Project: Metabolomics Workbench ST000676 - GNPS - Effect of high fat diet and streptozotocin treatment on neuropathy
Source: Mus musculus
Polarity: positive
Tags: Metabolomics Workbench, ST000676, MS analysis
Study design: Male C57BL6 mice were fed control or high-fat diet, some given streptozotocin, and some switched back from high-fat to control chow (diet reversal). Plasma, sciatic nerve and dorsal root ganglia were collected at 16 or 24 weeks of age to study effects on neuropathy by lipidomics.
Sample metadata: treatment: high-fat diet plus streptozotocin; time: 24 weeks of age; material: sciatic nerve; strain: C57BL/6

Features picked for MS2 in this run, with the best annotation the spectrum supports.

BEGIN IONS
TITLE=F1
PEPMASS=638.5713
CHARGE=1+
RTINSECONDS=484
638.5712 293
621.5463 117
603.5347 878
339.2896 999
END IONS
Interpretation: Head-group and chain ions give diacylglycerol: DG 18:1_18:1, C39H72O5, [M+NH4]+. Chain lengths come from the fragments; sn-positions and double-bond positions are open.
Annotated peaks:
  339.2896 = C21H39O3+
  603.5347 = C39H71O4+ (loss of H2O + NH3)
  621.5463 = C39H73O5+ (loss of NH3)
  638.5712 = precursor

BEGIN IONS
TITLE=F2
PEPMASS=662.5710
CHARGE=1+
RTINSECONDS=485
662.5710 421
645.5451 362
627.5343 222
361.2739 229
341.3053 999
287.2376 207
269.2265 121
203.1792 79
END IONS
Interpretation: Fragments are those of a diacylglycerol. Mass fits DG 18:0_20:4, C41H72O5, as [M+NH4]+.
Annotated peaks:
  203.1792 = C15H23+
  269.2265 = C20H29+
  287.2376 = C20H31O+
  341.3053 = C21H41O3+
  361.2739 = C23H37O3+
  627.5343 = C41H71O4+ (loss of H2O + NH3)
  645.5451 = C41H73O5+ (loss of NH3)
  662.5710 = precursor

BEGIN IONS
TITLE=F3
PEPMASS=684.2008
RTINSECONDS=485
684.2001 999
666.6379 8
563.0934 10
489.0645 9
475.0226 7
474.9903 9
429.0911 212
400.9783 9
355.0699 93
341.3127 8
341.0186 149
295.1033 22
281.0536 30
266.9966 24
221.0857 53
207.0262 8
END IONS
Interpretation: Unknown.

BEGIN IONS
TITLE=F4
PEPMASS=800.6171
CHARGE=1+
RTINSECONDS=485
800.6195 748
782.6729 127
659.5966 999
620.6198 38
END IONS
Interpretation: Lipid: PE 40:2 (C45H86NO8P, [M+H]+). Only the total of carbons and double bonds is known.
Annotated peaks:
  659.5966 = C43H79O4+ (loss of C2H8NO4P)
  800.6195 = precursor

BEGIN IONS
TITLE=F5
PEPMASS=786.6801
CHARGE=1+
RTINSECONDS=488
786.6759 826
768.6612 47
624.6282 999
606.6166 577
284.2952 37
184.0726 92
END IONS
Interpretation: [M+H]+ of HexCer 40:0;O2, C46H91NO8; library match, given at the level the spectrum supports. (hexosylceramide).
Annotated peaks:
  284.2952 = C18H38NO+
  606.6166 = C40H80NO2+ (loss of C6H12O6)
  624.6282 = C40H82NO3+ (loss of C6H10O5)
  786.6759 = precursor

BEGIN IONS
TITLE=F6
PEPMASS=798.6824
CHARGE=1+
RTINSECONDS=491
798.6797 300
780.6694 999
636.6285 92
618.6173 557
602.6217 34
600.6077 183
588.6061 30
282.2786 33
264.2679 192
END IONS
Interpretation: Ion C47H92NO8+, likely [M+H]+ of C47H91NO8; structure open. Likely class: Sphingolipids.
Annotated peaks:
  264.2679 = C18H34N+
  600.6077 = C41H78NO+ (loss of C6H14O7)
  618.6173 = C41H80NO2+ (loss of C6H12O6)
  636.6285 = C41H82NO3+ (loss of C6H10O5)
  780.6694 = C47H90NO7+ (loss of H2O)
  798.6797 = precursor

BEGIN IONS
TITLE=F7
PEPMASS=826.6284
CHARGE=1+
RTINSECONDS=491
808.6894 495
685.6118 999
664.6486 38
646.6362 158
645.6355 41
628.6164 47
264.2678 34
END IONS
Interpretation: PE 42:3, C47H88NO8P, [M+H]+; phosphatidylethanolamine by its class-specific fragments.
Annotated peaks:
  685.6118 = C45H81O4+ (loss of C2H8NO4P)

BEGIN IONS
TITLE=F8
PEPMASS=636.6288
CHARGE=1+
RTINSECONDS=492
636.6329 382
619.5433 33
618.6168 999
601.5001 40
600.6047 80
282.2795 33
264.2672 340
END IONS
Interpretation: Head-group and chain ions give ceramide: Cer 18:1;O2/23:0, C41H81NO3, [M+H]+. Double-bond positions are not determined.
Annotated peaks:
  264.2672 = C18H34N+
  600.6047 = C41H78NO+ (loss of 2 H2O)
  618.6168 = C41H80NO2+ (loss of H2O)
  636.6329 = precursor

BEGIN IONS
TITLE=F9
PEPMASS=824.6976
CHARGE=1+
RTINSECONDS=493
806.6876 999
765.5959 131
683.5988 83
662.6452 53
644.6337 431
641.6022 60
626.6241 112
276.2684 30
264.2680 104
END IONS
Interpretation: Lipid HexCer 43:2;O2 (C49H93NO8, [M+H]+); chains and positions are not fixed.
Annotated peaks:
  264.2680 = C18H34N+
  626.6241 = C43H80NO+ (loss of C6H14O7)
  641.6022 = C40H81O5+ (loss of C9H13NO3)
  644.6337 = C43H82NO2+ (loss of C6H12O6)
  662.6452 = C43H84NO3+ (loss of C6H10O5)
  806.6876 = C49H92NO7+ (loss of H2O)

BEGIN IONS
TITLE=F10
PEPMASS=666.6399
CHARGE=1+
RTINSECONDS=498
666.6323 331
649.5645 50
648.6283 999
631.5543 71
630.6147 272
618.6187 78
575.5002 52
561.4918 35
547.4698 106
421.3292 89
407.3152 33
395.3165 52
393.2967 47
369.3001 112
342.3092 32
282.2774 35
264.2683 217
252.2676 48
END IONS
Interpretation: Lipid Cer 42:1;O3 (C42H83NO4, [M+H]+); chains and positions are not fixed.
Annotated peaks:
  252.2676 = C17H34N+
  264.2683 = C18H34N+
  369.3001 = C22H41O4+
  618.6187 = C41H80NO2+ (loss of CH4O2)
  630.6147 = C42H80NO2+ (loss of 2 H2O)
  648.6283 = C42H82NO3+ (loss of H2O)
  666.6323 = precursor

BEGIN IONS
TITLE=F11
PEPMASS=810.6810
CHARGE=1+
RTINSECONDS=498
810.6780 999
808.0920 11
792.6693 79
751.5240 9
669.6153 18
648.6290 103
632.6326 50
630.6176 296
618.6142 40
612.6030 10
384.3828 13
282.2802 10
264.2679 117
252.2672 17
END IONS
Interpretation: HexCer 18:1;O2/24:1, C48H91NO8, [M+H]+; hexosylceramide by its class-specific fragments.
Annotated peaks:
  252.2672 = C17H34N+
  264.2679 = C18H34N+
  384.3828 = C24H50NO2+
  618.6142 = C41H80NO2+ (loss of C7H12O6)
  630.6176 = C42H80NO2+ (loss of C6H12O6)
  632.6326 = C42H82NO2+ (loss of C6H10O6)
  648.6290 = C42H82NO3+ (loss of C6H10O5)
  669.6153 = C45H81O3+ (loss of C3H11NO5)
  792.6693 = C48H90NO7+ (loss of H2O)
  810.6780 = precursor

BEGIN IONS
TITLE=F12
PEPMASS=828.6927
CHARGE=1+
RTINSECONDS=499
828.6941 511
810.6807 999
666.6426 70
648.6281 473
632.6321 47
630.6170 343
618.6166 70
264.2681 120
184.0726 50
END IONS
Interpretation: Ion C48H94NO9+, likely [M+H]+ of C48H93NO9; structure open. Likely class: Sphingolipids.
Annotated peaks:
  264.2681 = C18H34N+
  618.6166 = C41H80NO2+
  630.6170 = C42H80NO2+ (loss of C6H14O7)
  632.6321 = C42H82NO2+ (loss of C6H12O7)
  648.6281 = C42H82NO3+ (loss of C6H12O6)
  810.6807 = C48H92NO8+ (loss of H2O)
  828.6941 = precursor

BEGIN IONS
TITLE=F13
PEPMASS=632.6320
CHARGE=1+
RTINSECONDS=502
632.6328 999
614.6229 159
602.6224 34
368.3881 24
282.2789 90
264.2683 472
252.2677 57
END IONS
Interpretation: Ion formula C42H82NO2+; adduct and structure open. Likely class: Sphingolipids.
Annotated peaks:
  252.2677 = C17H34N+
  264.2683 = C18H34N+
  282.2789 = C18H36NO+
  368.3881 = C24H50NO+
  602.6224 = C41H80NO+ (loss of CH2O)
  614.6229 = C42H80NO+ (loss of H2O)
  632.6328 = precursor

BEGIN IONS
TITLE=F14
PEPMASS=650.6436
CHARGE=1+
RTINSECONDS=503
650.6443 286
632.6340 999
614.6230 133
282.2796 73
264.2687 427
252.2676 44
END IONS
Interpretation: Level 3: Cer 18:1;O2/24:0 | C42H83NO3 | [M+H]+.
Annotated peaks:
  252.2676 = C17H34N+
  264.2687 = C18H34N+
  282.2796 = C18H36NO+
  614.6230 = C42H80NO+ (loss of 2 H2O)
  632.6340 = C42H82NO2+ (loss of H2O)
  650.6443 = precursor

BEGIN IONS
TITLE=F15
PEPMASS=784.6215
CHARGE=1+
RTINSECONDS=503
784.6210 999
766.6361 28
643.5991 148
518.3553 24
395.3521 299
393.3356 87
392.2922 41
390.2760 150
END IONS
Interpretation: Ion C45H87NO7P+, likely [M+H]+ of C45H86NO7P; structure open. Likely class: Glycerophospholipids.
Annotated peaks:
  393.3356 = C25H45O3+
  395.3521 = C25H47O3+
  643.5991 = C43H79O3+ (loss of C2H8NO4P)
  784.6210 = precursor

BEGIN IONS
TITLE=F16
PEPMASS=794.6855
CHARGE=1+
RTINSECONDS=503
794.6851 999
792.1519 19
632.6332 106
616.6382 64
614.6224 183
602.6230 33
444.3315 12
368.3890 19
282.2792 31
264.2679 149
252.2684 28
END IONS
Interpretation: Ion C48H92NO7+, likely [M+H-H2O]+ of C48H93NO8; structure open. Likely class: Sphingolipids.
Annotated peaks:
  252.2684 = C17H34N+
  264.2679 = C18H34N+
  282.2792 = C18H36NO+
  368.3890 = C24H50NO+
  444.3315 = C24H46NO6+
  602.6230 = C41H80NO+ (loss of C7H12O6)
  614.6224 = C42H80NO+ (loss of C6H12O6)
  616.6382 = C42H82NO+ (loss of C6H10O6)
  632.6332 = C42H82NO2+ (loss of C6H10O5)
  794.6851 = precursor

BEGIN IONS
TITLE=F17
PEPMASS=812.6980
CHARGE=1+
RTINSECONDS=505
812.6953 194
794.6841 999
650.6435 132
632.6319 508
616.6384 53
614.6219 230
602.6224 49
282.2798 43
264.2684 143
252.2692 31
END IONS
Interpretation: Ion C48H94NO8+, likely [M+H]+ of C48H93NO8; structure open. Likely class: Sphingolipids.
Annotated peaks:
  264.2684 = C18H34N+
  282.2798 = C18H36NO+
  602.6224 = C41H80NO+
  614.6219 = C42H80NO+ (loss of C6H14O7)
  616.6384 = C42H82NO+ (loss of C6H12O7)
  632.6319 = C42H82NO2+ (loss of C6H12O6)
  650.6435 = C42H84NO3+ (loss of C6H10O5)
  794.6841 = C48H92NO7+ (loss of H2O)
  812.6953 = precursor

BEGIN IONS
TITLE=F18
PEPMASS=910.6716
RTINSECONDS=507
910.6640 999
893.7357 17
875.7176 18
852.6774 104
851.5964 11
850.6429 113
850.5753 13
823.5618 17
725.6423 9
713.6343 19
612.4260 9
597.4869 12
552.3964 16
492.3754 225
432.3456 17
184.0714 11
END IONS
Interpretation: No confident match or formula.

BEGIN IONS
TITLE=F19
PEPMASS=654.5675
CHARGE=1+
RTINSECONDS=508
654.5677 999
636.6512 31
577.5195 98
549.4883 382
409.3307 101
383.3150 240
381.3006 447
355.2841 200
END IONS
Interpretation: Ion C39H76NO6+, likely [M+NH4]+ of C39H72O6; structure open. Likely class: Glycerolipids.
Annotated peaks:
  355.2841 = C21H39O4+
  381.3006 = C23H41O4+
  383.3150 = C23H43O4+
  409.3307 = C25H45O4+
  549.4883 = C35H65O4+ (loss of C4H11NO2)
  577.5195 = C37H69O4+ (loss of C2H7NO2)
  654.5677 = precursor

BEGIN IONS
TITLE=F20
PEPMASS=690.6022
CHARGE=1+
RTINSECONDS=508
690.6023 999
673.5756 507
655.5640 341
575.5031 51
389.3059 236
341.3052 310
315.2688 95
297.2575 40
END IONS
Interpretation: Lipid: DG 18:0_22:4 (C43H76O5, [M+NH4]+). Chain lengths come from the fragments; sn-positions and double-bond positions are open.
Annotated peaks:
  297.2575 = C22H33+
  315.2688 = C22H35O+
  341.3052 = C21H41O3+
  389.3059 = C25H41O3+
  575.5031 = C37H67O4+ (loss of C6H13NO)
  655.5640 = C43H75O4+ (loss of H2O + NH3)
  673.5756 = C43H77O5+ (loss of NH3)
  690.6023 = precursor

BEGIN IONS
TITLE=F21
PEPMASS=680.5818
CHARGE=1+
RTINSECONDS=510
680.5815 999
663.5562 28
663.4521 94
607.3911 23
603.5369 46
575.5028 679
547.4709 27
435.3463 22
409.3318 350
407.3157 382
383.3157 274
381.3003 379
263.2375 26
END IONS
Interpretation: Lipid: TG 38:2 (C41H74O6, [M+NH4]+). Sum composition; the individual chains are not resolved.
Annotated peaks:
  381.3003 = C23H41O4+
  383.3157 = C23H43O4+
  407.3157 = C25H43O4+
  409.3318 = C25H45O4+
  547.4709 = C35H63O4+ (loss of C6H15NO2)
  575.5028 = C37H67O4+ (loss of C4H11NO2)
  603.5369 = C39H71O4+ (loss of C2H7NO2)
  663.5562 = C41H75O6+ (loss of NH3)
  680.5815 = precursor

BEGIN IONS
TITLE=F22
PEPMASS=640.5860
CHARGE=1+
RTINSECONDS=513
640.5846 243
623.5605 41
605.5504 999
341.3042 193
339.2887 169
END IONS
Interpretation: Ion C39H78NO5+, likely [M+NH4]+ of C39H74O5; structure open.
Annotated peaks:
  339.2887 = C21H39O3+
  341.3042 = C21H41O3+
  605.5504 = C39H73O4+ (loss of H2O + NH3)
  623.5605 = C39H75O5+ (loss of NH3)
  640.5846 = precursor

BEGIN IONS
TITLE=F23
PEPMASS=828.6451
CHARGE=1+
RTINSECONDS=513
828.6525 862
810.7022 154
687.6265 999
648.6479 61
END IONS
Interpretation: Fragments are those of a phosphatidylethanolamine. Mass fits PE 42:2, C47H90NO8P, as [M+H]+.
Annotated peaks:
  687.6265 = C45H83O4+ (loss of C2H8NO4P)
  828.6525 = precursor

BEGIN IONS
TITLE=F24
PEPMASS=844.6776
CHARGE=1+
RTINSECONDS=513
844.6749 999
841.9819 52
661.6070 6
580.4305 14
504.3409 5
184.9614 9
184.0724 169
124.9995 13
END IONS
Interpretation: phosphatidylcholine; PC 40:1; C48H94NO8P; [M+H]+. Only the total of carbons and double bonds is known.
Annotated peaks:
  124.9995 = C2H6O4P+
  184.0724 = C5H15NO4P+
  580.4305 = C30H63NO7P+
  844.6749 = precursor

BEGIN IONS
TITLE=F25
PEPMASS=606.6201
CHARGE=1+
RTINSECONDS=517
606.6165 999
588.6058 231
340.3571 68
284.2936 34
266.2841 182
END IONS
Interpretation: Ion formula C40H80NO2+; adduct and structure open. Likely class: Sphingolipids.
Structure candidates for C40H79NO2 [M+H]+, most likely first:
  N-[(E,2S,3R)-3-hydroxyoctadec-4-en-2-yl]docosanamide, CCCCCCCCCCCCCC=CC(O)C(C)NC(=O)CCCCCCCCCCCCCCCCCCCCC, p=0.43
  CCCCCCCCCCCCCC=CC(O)CCNC(=O)CCCCCCCCCCCCCCCCCCCCC (in silico), p=0.03
  CCCCCCCCCCCCCC=CCC(CO)NC(=O)CCCCCCCCCCCCCCCCCCCCC (in silico), p=0.03
  none of these, p=0.51
Annotated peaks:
  266.2841 = C18H36N+
  284.2936 = C18H38NO+
  340.3571 = C22H46NO+
  588.6058 = C40H78NO+ (loss of H2O)
  606.6165 = precursor
